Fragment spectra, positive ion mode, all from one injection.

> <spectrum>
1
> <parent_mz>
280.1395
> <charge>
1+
72.081: 256 "C4H10N+"
84.081: 82 "C5H10N+"
97.029: 63 "C5H5O2+"
102.092: 45 "C5H12NO+"
104.107: 73
116.071: 69
118.086: 213 "C5H12NO2+"
120.081: 57
127.039: 63
130.087: 140 "C6H12NO2+"
136.076: 55
137.080: 60
143.058: 42
196.097: 52 "C10H14NO3+ (CH8O4 lost)"
198.113: 139 "C10H16NO3+ (CH6O4 lost)"
216.124: 528 "C10H18NO4+ (CH2O2 + H2O lost)"
221.019: 86
234.134: 113 "C10H20NO5+ (CH2O2 lost)"
244.119: 535 "C11H18NO5+ (2 H2O lost)"
262.129: 999 "C11H20NO6+ (H2O lost)"
280.139: 67 "precursor"
-> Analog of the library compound (CC(C)(C)C(N)C(=O)OCC(=O)C(O)C(O)C(O)CO); mass difference -14.0157, -CH2. Ion C11H22NO7+, neutral C11H21NO7. The formula is firmer than the structure. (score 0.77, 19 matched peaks). It comes off at 0.7 min.

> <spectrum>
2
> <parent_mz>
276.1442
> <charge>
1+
60.045: 62 "C2H6NO+"
69.034: 83 "C4H5O+"
72.081: 57 "C4H10N+"
84.045: 130 "C4H6NO+"
84.081: 139 "C5H10N+"
85.029: 54 "C4H5O2+"
86.097: 714 "C5H12N+"
87.032: 59
88.040: 284 "C3H6NO2+"
97.029: 144 "C5H5O2+"
98.097: 65 "C6H12N+"
102.037: 41
112.040: 60 "C5H6NO2+"
127.039: 134 "C6H7O3+"
128.107: 72 "C7H14NO+"
129.103: 97
130.050: 130 "C5H8NO3+"
132.102: 455 "C6H14NO2+"
143.058: 128
143.118: 106
144.102: 117 "C7H14NO2+"
147.077: 86
159.077: 76
161.069: 119
164.107: 62 "C10H14NO+"
173.129: 95
210.113: 104 "C11H16NO3+ (CH6O3 lost)"
212.128: 279 "C11H18NO3+ (CH2O2 + H2O lost)"
230.139: 999 "C11H20NO4+ (CH2O2 lost)"
241.083: 45
248.150: 120 "C11H22NO5+ (CO lost)"
258.111: 41
258.134: 862 "C12H20NO5+ (H2O lost)"
259.146: 64
276.144: 818 "precursor"
-> Ion formula probably C12H22NO6+. (p = 0.80). It comes off at 0.7 min.

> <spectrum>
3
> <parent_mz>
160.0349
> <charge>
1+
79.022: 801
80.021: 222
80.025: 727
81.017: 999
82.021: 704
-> No confident match or formula. It comes off at 0.8 min.

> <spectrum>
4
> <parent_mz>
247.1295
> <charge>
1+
70.065: 50 "C4H8N+"
72.081: 999 "C4H10N+"
84.045: 229 "C4H6NO+"
86.097: 572 "C5H12N+"
87.100: 48
88.040: 71 "C3H6NO2+"
98.984: 71
102.055: 75 "C4H8NO2+"
116.071: 66 "C5H10NO2+"
118.086: 223 "C5H12NO2+"
130.050: 58
132.102: 98 "C6H14NO2+"
141.102: 51 "C7H13N2O+"
148.061: 273
168.917: 106
183.113: 525 "C9H15N2O2+ (CH2O2 + H2O lost)"
186.928: 81
201.124: 130 "C9H17N2O3+ (CH2O2 lost)"
212.092: 45 "C10H14NO4+ (H2O + NH3 lost)"
229.119: 316 "C10H17N2O4+ (H2O lost)"
247.129: 127 "precursor"
-> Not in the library, but it fragments like Pyroglutamylvaline (CC(C)C(NC(=O)C1CCC(=O)N1)C(=O)O) offset by +18.0106 = +H2O. Ion formula C10H19N2O5+. The formula is firmer than the structure. It comes off at 0.8 min.

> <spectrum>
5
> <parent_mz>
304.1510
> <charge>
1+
55.055: 40 "C4H7+"
70.066: 241 "C4H8N+"
72.081: 999 "C4H10N+"
84.045: 106 "C4H6NO+"
84.081: 67 "C5H10N+"
86.097: 288 "C5H12N+"
102.055: 95 "C4H8NO2+"
110.071: 209 "C5H8N3+"
111.075: 61
116.071: 134 "C5H10NO2+"
127.086: 46 "C6H11N2O+"
129.102: 616 "C6H13N2O+"
130.050: 114 "C5H8NO3+"
132.102: 41 "C6H14NO2+"
133.061: 76 "C4H9N2O3+"
143.118: 238 "C7H15N2O+"
144.122: 47
148.061: 376 "C5H10NO4+"
157.097: 137 "C7H13N2O2+"
171.113: 97 "C8H15N2O2+"
171.150: 262 "C9H19N2O+"
175.121: 43
183.113: 249 "C9H15N2O2+"
187.072: 56 "C7H11N2O4+"
187.108: 52 "C8H15N2O3+"
191.066: 42 "C6H11N2O5+"
199.145: 93 "C10H19N2O2+"
201.124: 98 "C9H17N2O3+"
205.082: 135 "C7H13N2O5+ (C5H9NO lost)"
211.108: 72 "C10H15N2O3+ (C2H7NO3 lost)"
-> Likely formula C12H21N3O6 ([M+H]+, ion C12H22N3O6+). (p = 0.99). It comes off at 0.8 min.
Structure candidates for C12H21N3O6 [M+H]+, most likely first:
Val-Gly-Glu, CC(C)C(N)C(=O)NCC(=O)NC(CCC(=O)O)C(=O)O, p=43%
Gly-Val-Glu, CC(C)C(NC(=O)CN)C(=O)NC(CCC(=O)O)C(=O)O, p=3%
other, p=54%

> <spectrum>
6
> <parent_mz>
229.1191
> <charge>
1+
70.066: 999 "C4H8N+"
72.081: 265 "C4H10N+"
84.045: 207 "C4H6NO+"
86.097: 124 "C5H12N+"
116.071: 163 "C5H10NO2+"
118.086: 156 "C5H12NO2+"
183.113: 304 "C9H15N2O2+ (CH2O2 lost)"
229.121: 48 "precursor"
-> Ion formula C10H17N2O4+; adduct and structure open. Likely class: Carboxylic acids and derivatives. (p = 1.00). It comes off at 0.8 min.

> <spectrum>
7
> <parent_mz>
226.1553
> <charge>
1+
70.066: 106 "C4H8N+"
73.029: 42 "C3H5O2+"
84.081: 70 "C5H10N+"
118.962: 42
120.012: 81
125.071: 166 "C6H9N2O+"
181.134: 47 "C10H17N2O+ (CH3NO lost)"
209.129: 999 "C11H17N2O2+ (NH3 lost)"
226.155: 634 "precursor"
-> Ion formula probably C11H20N3O2+. (p = 0.74). It comes off at 0.9 min.
Structure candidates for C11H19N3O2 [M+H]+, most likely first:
NCCCCC1NC(=O)C2CCCN2C1=O, p=24%
other, p=76%

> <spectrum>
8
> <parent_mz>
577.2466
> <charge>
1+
70.066: 40 "C4H8N+"
72.081: 999 "C4H10N+"
74.060: 84 "C3H8NO+"
84.045: 90 "C4H6NO+"
102.055: 41 "C4H8NO2+"
129.066: 67 "C5H9N2O2+"
133.061: 154 "C4H9N2O3+"
145.097: 48 "C6H13N2O2+"
171.077: 167 "C7H11N2O3+"
187.108: 79 "C8H15N2O3+"
189.087: 155 "C7H13N2O4+"
199.072: 58
201.124: 129 "C9H17N2O3+"
209.057: 45
217.082: 521 "C8H13N2O5+"
226.082: 72 "C9H12N3O4+"
227.067: 258 "C9H11N2O5+"
229.119: 189 "C10H17N2O4+"
244.093: 332 "C9H14N3O5+"
262.104: 107 "C9H16N3O6+"
270.146: 42 "C12H20N3O4+"
316.151: 144 "C13H22N3O6+"
445.194: 58 "C18H29N4O9+"
-> Likely formula C22H36N6O12 ([M+H]+, ion C22H37N6O12+). Likely class: Carboxylic acids and derivatives. (p = 0.91). It comes off at 0.9 min.
Structure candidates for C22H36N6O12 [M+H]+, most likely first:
CC(C)C(NC(=O)C(CC(=O)O)NC(=O)C(N)C(C)O)C(=O)NC(CCC(=O)O)C(=O)NC(CC(N)=O)C(=O)O (in silico), p=10%
other, p=90%

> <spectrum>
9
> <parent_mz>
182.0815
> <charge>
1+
91.054: 72 "C7H7+ (C2H5NO3 lost)"
119.049: 229 "C8H7O+ (CH5NO2 lost)"
123.044: 365 "C7H7O2+ (C2H5NO lost)"
136.076: 999 "C8H10NO+ (CH2O2 lost)"
147.044: 205 "C9H7O2+ (H2O + NH3 lost)"
165.055: 421 "C9H9O3+ (NH3 lost)"
182.081: 42 "precursor"
-> Putatively Tyrosine (C9H11NO3, [M+H]+): NC(Cc1ccc(O)cc1)C(=O)O. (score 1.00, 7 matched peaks). It comes off at 0.9 min.

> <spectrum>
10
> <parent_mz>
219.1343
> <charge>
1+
60.045: 999 "C2H6NO+"
72.081: 69 "C4H10N+"
86.097: 797 "C5H12N+"
87.056: 79 "C3H7N2O+"
128.107: 52 "C7H14NO+ (C2H5NO3 lost)"
132.102: 907 "C6H14NO2+ (C3H5NO2 lost)"
173.129: 676 "C8H17N2O2+ (CH2O2 lost)"
201.124: 99 "C9H17N2O3+ (H2O lost)"
219.134: 205 "precursor"
-> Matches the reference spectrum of Serylleucine. Formula C9H18N2O4, ion [M+H]+, structure OC(=O)C(CC(C)C)NC(=O)C(N)CO. No standard was run, so an isomer is possible. It comes off at 0.9 min.

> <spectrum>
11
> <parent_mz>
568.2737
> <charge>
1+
70.066: 839 "C4H8N+"
86.060: 72 "C4H8NO+"
127.087: 999 "C6H11N2O+"
147.077: 139 "C5H11N2O3+"
155.082: 364 "C7H11N2O2+"
171.077: 54 "C7H11N2O3+"
244.130: 400 "C10H18N3O4+"
250.119: 56 "C12H16N3O3+"
268.130: 57 "C12H18N3O4+"
414.201: 85
-> Likely formula C24H37N7O9 ([M+H]+, ion C24H38N7O9+). (p = 0.98). It comes off at 0.9 min.
Structure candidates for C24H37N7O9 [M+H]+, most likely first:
CC(NC(=O)C1CCCN1C(=O)CNC(=O)C1CC(O)CN1C(=O)C1CCCN1C(=O)CN)C(=O)NCC(=O)O (in silico), p=18%
other, p=82%

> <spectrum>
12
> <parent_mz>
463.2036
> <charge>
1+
55.055: 43 "C4H7+"
72.081: 999 "C4H10N+"
74.060: 103 "C3H8NO+"
86.097: 63 "C5H12N+"
129.066: 96 "C5H9N2O2+"
148.061: 252 "C5H10NO4+"
171.077: 174 "C7H11N2O3+"
187.108: 84 "C8H15N2O3+"
189.087: 144 "C7H13N2O4+"
217.083: 400 "C8H13N2O5+"
247.129: 329 "C10H19N2O5+"
316.151: 94 "C13H22N3O6+"
-> Likely formula C18H30N4O10 ([M+H]+, ion C18H31N4O10+). Likely class: Polypeptides. (p = 1.00). It comes off at 0.9 min.
Structure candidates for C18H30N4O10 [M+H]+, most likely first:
CC(C)C(NC(=O)C(CC(=O)O)NC(=O)C(N)C(C)O)C(=O)NC(CCC(=O)O)C(=O)O (in silico), p=21%
other, p=79%

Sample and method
Organism: Bacteroides thetaiotaomicron
Mass spectrometer: Q Exactive
Study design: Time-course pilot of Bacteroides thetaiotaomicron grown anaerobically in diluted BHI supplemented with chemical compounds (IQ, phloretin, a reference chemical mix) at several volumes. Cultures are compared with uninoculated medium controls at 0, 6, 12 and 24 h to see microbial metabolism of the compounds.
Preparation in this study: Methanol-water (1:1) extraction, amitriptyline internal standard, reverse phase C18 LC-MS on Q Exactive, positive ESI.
Sample: dose: 20 uL; treatment: phloretin; extract: methanol-water (1:1); material: culture supernatant; time: 24 h; method: C18 reverse phase, positive ESI, Q Exactive; strain: VPI-5482; medium: diluted BHI; setting: anaerobic
Dataset: Bacteroides thetaiotaomicron
Keywords: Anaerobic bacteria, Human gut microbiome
